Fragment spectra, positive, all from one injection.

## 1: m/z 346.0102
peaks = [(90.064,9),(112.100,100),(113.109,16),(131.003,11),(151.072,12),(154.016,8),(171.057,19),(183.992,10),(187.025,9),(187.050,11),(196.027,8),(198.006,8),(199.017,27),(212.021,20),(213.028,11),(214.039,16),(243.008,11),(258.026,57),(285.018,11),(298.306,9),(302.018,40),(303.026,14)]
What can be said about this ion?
No annotation. Eluted at 56.4 min.

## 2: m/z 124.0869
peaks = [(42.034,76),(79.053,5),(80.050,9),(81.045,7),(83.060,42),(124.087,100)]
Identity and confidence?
Composition C6H10N3+; not identified further. Estimated probability 1.00. Eluted at 56.7 min.
Assigned peaks: 42.034 C2H4N+ (C4H6N2 lost); 80.050 C5H6N+ (CH4N2 lost); 81.045 C4H5N2+ (C2H5N lost); 83.060 C4H7N2+ (C2H3N lost); 124.087 C6H10N3+ (precursor)

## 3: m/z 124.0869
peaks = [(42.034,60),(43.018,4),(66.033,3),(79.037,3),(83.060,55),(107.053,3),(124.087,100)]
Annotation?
Composition C6H10N3+; not identified further. Estimated probability 1.00. Eluted at 56.7 min.
Assigned peaks: 42.034 C2H4N+ (C4H6N2 lost); 66.033 C4H4N+ (C2H6N2 lost); 83.060 C4H7N2+ (C2H3N lost); 124.087 C6H10N3+ (precursor)

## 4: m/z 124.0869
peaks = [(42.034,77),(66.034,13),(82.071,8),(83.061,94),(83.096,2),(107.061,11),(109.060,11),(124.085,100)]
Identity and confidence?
Unknown. Eluted at 57.3 min.

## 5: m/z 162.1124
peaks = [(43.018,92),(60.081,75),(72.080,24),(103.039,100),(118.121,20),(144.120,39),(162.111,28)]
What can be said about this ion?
Composition C7H16NO3+; not identified further. Estimated probability 1.00. Eluted at 57.4 min.
Assigned peaks: 43.018 C2H3O+; 60.081 C3H10N+; 72.080 C4H10N+ (C3H6O3 lost); 103.039 C4H7O3+ (C3H9N lost); 162.111 C7H16NO3+ (precursor)

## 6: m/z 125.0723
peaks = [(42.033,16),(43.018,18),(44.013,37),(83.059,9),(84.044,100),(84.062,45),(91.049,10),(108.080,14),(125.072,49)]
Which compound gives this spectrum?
Composition C6H9N2O+; not identified further. Estimated probability 0.91. Eluted at 57.4 min.
Assigned peaks: 42.033 C2H4N+ (C4H5NO lost); 43.018 C2H3O+ (C4H6N2 lost); 44.013 CH2NO+ (C5H7N lost); 84.044 C4H6NO+ (C2H3N lost); 125.072 C6H9N2O+ (precursor)

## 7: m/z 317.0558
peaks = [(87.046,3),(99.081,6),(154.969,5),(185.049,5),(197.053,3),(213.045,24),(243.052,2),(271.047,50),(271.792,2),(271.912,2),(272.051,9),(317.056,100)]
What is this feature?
Not annotated. Eluted at 57.6 min.

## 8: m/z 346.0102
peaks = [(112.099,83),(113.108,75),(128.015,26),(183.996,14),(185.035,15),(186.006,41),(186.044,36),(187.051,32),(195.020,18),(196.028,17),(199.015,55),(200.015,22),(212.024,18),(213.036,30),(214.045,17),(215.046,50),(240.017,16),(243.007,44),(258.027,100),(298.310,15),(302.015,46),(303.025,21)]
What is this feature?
Unassigned. Eluted at 57.7 min.

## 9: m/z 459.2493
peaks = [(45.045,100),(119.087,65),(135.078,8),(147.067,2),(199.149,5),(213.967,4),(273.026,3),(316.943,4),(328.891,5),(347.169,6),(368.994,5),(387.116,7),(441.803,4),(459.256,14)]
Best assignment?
Unassigned. Eluted at 57.8 min.

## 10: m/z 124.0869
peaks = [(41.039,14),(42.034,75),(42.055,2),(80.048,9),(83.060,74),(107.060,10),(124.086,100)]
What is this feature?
Composition C6H10N3+; not identified further. Estimated probability 1.00. Eluted at 57.8 min.
Assigned peaks: 41.039 C3H5+ (C3H5N3 lost); 42.034 C2H4N+ (C4H6N2 lost); 83.060 C4H7N2+ (C2H3N lost); 107.060 C6H7N2+ (NH3 lost); 124.086 C6H10N3+ (precursor)

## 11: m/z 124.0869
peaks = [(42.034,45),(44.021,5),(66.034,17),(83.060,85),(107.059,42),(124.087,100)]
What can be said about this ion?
Composition C6H10N3+; not identified further. Estimated probability 1.00. Eluted at 57.8 min.
Assigned peaks: 42.034 C2H4N+ (C4H6N2 lost); 66.034 C4H4N+ (C2H6N2 lost); 83.060 C4H7N2+ (C2H3N lost); 107.059 C6H7N2+ (NH3 lost); 124.087 C6H10N3+ (precursor)

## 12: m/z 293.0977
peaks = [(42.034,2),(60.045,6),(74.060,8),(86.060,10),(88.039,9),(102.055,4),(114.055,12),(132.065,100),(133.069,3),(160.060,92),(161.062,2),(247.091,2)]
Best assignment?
C10H16N2O8, seen as [M+H]+. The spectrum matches EDTA, OC(=O)CN(CCN(CC(=O)O)CC(=O)O)CC(=O)O (MSI level 2). Eluted at 57.9 min.
Assigned peaks: 60.045 C2H6NO+; 74.060 C3H8NO+; 86.060 C4H8NO+; 88.039 C3H6NO2+; 102.055 C4H8NO2+; 114.055 C5H8NO2+; 132.065 C5H10NO3+; 160.060 C6H10NO4+; 247.091 C9H15N2O6+ (CH2O2 lost)

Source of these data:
Source: Homo sapiens
Acquired on: 6545 Q-TOF LC/MS
Study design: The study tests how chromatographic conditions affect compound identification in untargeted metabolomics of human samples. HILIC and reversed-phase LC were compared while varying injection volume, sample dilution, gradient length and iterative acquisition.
Sample metadata: dose: 2 uL injection
Project: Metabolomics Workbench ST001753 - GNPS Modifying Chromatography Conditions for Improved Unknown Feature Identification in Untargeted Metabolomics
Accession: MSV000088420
